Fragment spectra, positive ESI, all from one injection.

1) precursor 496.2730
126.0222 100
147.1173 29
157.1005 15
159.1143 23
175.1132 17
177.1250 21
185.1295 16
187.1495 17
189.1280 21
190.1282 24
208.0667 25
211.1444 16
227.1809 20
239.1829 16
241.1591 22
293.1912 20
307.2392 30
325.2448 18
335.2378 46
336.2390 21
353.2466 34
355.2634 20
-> The ion is C26H42NO6S+. Likely class: Steroids and steroid derivatives. RT 270 s.

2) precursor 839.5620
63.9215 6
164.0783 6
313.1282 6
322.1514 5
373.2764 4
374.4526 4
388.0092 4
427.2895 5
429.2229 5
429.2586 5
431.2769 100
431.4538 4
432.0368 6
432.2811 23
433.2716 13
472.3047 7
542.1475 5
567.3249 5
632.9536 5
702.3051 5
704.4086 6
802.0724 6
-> The ion is C48H80NaO10+. RT 318 s.

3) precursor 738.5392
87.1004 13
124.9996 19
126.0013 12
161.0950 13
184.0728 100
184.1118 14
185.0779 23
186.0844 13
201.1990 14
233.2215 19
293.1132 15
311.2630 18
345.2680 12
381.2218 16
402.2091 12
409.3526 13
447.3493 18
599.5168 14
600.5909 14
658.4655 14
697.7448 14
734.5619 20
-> Lipid: PC O-34:5 (C42H76NO7P, [M+H]+). RT 541 s.

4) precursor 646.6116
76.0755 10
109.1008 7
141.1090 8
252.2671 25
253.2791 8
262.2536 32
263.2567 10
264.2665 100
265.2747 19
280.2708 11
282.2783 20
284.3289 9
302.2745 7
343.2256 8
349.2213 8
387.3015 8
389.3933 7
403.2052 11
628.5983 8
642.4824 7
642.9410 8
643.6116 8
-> Lipid: Cer 42:3;O2 (C42H79NO3, [M+H]+). RT 747 s.

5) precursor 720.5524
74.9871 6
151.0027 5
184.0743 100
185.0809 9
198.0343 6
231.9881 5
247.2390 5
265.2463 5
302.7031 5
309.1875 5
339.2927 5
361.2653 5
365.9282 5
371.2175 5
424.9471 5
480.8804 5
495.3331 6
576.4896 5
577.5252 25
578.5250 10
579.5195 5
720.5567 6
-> Level 3: PC 31:0 | C39H78NO8P | [M+H]+. Sum composition; the individual chains are not resolved. RT 796 s.

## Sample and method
Sample origin: Mus musculus
Acquired on: maXis
Genotype: specific pathogen free
Sex: female
Method: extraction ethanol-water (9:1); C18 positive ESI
Extract: ethanol-water (9:1)
Health: healthy
Study: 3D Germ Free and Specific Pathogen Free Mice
